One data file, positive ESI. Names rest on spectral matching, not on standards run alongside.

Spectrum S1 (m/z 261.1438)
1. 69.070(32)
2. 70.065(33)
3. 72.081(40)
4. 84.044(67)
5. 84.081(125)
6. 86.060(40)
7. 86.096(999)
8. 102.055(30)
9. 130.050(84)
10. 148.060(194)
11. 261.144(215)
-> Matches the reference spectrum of Leu-Glu. Formula C11H20N2O5, ion [M+H]+, structure CC(C)CC(N)C(=O)NC(CCC(=O)O)C(=O)O. Stereochemistry is not determined. Belongs to Carboxylic acids and derivatives. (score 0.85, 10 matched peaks). RT = 1.1 min.
Fragment ions: 261.144 precursor; 148.060 C5H10NO4+; 130.050 C5H8NO3+; 102.055 C4H8NO2+; 86.096 C5H12N+; 84.081 C5H10N+; 84.044 C4H6NO+; 72.081 C4H10N+; 70.065 C4H8N+; 69.070 C5H9+

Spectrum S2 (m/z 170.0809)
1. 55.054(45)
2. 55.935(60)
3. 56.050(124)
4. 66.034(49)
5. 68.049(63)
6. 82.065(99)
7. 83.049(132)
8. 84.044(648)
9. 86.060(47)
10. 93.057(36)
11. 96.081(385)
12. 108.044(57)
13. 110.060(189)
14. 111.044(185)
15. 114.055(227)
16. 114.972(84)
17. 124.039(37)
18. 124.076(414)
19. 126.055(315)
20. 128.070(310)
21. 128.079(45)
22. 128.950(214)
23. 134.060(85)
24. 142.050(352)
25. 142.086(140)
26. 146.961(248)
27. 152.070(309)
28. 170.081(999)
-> Ion formula C8H12NO3+; adduct and structure open. Possibly formed in the source. RT = 1.1 min.
Fragment ions: 170.081 precursor; 152.070 C8H10NO2+ (loss of H2O); 142.086 C7H12NO2+ (loss of CO); 142.050 C6H8NO3+ (loss of C2H4); 134.060 C8H8NO+ (loss of 2 H2O); 128.070 C6H10NO2+ (loss of C2H2O); 126.055 C6H8NO2+ (loss of C2H4O); 124.076 C7H10NO+ (loss of CH2O2); 124.039 C6H6NO2+ (loss of C2H6O); 114.055 C5H8NO2+ (loss of C3H4O); 111.044 C6H7O2+ (loss of C2H5NO); 110.060 C6H8NO+ (loss of C2H4O2); 108.044 C6H6NO+ (loss of C2H6O2); 96.081 C6H10N+ (loss of C2H2O3); 86.060 C4H8NO+ (loss of C4H4O2); 84.044 C4H6NO+ (loss of C4H6O2); 83.049 C5H7O+ (loss of C3H5NO2); 82.065 C5H8N+ (loss of C3H4O3); 68.049 C4H6N+; 66.034 C4H4N+; 56.050 C3H6N+; 55.054 C4H7+

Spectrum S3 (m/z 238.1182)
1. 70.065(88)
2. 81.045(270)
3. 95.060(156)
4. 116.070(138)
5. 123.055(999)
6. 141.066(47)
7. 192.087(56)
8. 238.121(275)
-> Ion C11H16N3O3+, likely [M+H]+ of C11H15N3O3; structure open. Likely class: Carboxylic acids and derivatives. RT = 1.1 min.
Fragment ions: 238.121 precursor; 141.066 C6H9N2O2+ (loss of C5H7NO); 123.055 C6H7N2O+; 116.070 C5H10NO2+; 95.060 C5H7N2+; 81.045 C4H5N2+; 70.065 C4H8N+
Ranked candidates for C11H15N3O3 [M+H]+: O=C(O)C1CCCN1C(=O)CCc1c[nH]cn1 (in silico): 0.21; not listed: 0.79

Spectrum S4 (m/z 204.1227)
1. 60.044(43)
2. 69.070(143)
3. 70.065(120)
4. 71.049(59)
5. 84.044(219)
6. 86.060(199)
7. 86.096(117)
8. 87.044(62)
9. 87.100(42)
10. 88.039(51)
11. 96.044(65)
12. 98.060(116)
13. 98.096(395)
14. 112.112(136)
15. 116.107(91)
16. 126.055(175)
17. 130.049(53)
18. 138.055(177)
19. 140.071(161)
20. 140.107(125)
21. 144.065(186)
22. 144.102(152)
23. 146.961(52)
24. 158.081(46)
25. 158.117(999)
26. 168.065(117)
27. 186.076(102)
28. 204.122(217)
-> Ion formula C9H18NO4+; adduct and structure open. Likely class: Carboxylic acids and derivatives. RT = 1.1 min.
Fragment ions: 204.122 precursor; 158.117 C8H16NO2+ (loss of CH2O2); 158.081 C7H12NO3+ (loss of C2H6O); 144.102 C7H14NO2+ (loss of C2H4O2); 144.065 C6H10NO3+ (loss of C3H8O); 140.107 C8H14NO+ (loss of CH2O2 + H2O); 140.071 C7H10NO2+ (loss of C2H8O2); 138.055 C7H8NO2+ (loss of C2H10O2); 130.049 C5H8NO3+ (loss of C4H10O); 126.055 C6H8NO2+ (loss of C3H10O2); 116.107 C6H14NO+ (loss of C3H4O3); 112.112 C7H14N+ (loss of C2H4O4); 98.096 C6H12N+; 98.060 C5H8NO+; 96.044 C5H6NO+; 88.039 C3H6NO2+; 87.044 C4H7O2+; 86.096 C5H12N+; 86.060 C4H8NO+; 84.044 C4H6NO+; 71.049 C4H7O+; 70.065 C4H8N+; 69.070 C5H9+; 60.044 C2H6NO+

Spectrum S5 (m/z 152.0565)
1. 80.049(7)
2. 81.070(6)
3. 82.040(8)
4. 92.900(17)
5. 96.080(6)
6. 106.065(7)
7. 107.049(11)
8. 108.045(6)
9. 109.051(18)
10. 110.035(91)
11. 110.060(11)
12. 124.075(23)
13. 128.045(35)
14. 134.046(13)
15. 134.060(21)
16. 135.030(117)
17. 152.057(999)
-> Ion formula C5H6N5O+; adduct and structure open. Likely class: Imidazopyrimidines. RT = 1.1 min.
Fragment ions: 152.057 precursor; 135.030 C5H3N4O+ (loss of NH3); 134.046 C5H4N5+ (loss of H2O); 110.035 C4H4N3O+ (loss of CH2N2); 109.051 C4H5N4+ (loss of HNCO); 82.040 C3H4N3+ (loss of C2H2N2O)

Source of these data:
Species: Mus musculus
Acquired on: Q Exactive
Material: feces
Extract: 70% methanol
Study: BAAT knockout mouse metabolome
